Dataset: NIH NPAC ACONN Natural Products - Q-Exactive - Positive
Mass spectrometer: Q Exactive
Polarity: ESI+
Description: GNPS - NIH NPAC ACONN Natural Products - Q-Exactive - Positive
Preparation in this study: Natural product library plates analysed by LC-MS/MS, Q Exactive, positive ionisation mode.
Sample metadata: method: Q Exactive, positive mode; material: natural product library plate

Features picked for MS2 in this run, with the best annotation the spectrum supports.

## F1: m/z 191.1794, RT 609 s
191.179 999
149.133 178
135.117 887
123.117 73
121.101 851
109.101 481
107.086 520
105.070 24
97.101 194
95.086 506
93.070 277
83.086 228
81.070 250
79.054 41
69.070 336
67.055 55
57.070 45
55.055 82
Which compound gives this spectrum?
Composition C14H23+; not identified further. Confidence 1.00.
Fragment ions: 191.179 C14H23+ precursor; 149.133 C11H17+ loss of C3H6; 135.117 C10H15+ loss of C4H8; 123.117 C9H15+ loss of C5H8; 121.101 C9H13+ loss of C5H10; 109.101 C8H13+ loss of C6H10; 107.086 C8H11+ loss of C6H12; 97.101 C7H13+ loss of C7H10; 95.086 C7H11+ loss of C7H12; 93.070 C7H9+ loss of C7H14; 83.086 C6H11+; 81.070 C6H9+; 79.054 C6H7+; 69.070 C5H9+; 67.055 C5H7+; 57.070 C4H9+; 55.055 C4H7+

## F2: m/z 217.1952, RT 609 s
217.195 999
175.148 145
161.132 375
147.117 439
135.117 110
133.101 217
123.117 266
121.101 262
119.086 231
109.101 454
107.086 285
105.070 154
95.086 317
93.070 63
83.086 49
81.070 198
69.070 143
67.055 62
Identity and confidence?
Composition C16H25+; not identified further. Confidence 1.00.
Fragment ions: 217.195 C16H25+ precursor; 175.148 C13H19+ loss of C3H6; 161.132 C12H17+ loss of C4H8; 147.117 C11H15+ loss of C5H10; 135.117 C10H15+ loss of C6H10; 133.101 C10H13+ loss of C6H12; 123.117 C9H15+ loss of C7H10; 121.101 C9H13+ loss of C7H12; 119.086 C9H11+ loss of C7H14; 109.101 C8H13+; 107.086 C8H11+; 105.070 C8H9+; 95.086 C7H11+; 93.070 C7H9+; 83.086 C6H11+; 81.070 C6H9+; 69.070 C5H9+; 67.055 C5H7+

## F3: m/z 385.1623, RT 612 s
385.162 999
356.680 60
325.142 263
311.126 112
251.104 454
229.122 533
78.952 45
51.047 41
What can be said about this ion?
Ion C20H26NaO6+, likely [M+Na]+ of C20H26O6; structure open. Confidence 0.96.
Fragment ions: 385.162 C20H26NaO6+ precursor; 325.142 C18H22NaO4+ loss of C2H4O2; 251.104 C15H16NaO2+; 229.122 C15H17O2+
Candidates for C20H26O6 [M+Na]+, with the chance of each: 0.17 CCC(=O)OC1c2c(C)coc2C(=O)C2C(OC(C)=O)CCC(C)C12C (in silico); 0.83 none of these

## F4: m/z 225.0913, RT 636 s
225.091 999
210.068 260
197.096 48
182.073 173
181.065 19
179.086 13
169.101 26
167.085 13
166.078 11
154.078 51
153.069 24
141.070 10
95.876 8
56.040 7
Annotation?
Composition C15H13O2+; not identified further. Confidence 1.00.
Fragment ions: 225.091 C15H13O2+ precursor; 210.068 C14H10O2+•; 197.096 C14H13O+ loss of CO; 182.073 C13H10O+•; 181.065 C13H9O+ loss of C2H4O; 179.086 C14H11+ loss of CH2O2; 169.101 C13H13+ loss of C2O2; 167.085 C13H11+ loss of C2H2O2; 154.078 C12H10+•; 153.069 C12H9+ loss of C3H4O2

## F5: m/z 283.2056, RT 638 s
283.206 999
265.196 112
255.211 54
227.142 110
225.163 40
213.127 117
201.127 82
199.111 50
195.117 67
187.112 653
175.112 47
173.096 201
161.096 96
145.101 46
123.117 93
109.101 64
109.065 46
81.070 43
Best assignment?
Composition C20H27O+; not identified further. Confidence 1.00.
Fragment ions: 283.206 C20H27O+ precursor; 265.196 C20H25+ loss of H2O; 255.211 C19H27+ loss of CO; 227.142 C16H19O+ loss of C4H8; 213.127 C15H17O+ loss of C5H10; 201.127 C14H17O+ loss of C6H10; 199.111 C14H15O+ loss of C6H12; 195.117 C15H15+ loss of C5H12O; 187.112 C13H15O+ loss of C7H12; 175.112 C12H15O+; 173.096 C12H13O+; 161.096 C11H13O+; 145.101 C11H13+; 123.117 C9H15+; 109.101 C8H13+; 109.065 C7H9O+; 81.070 C6H9+
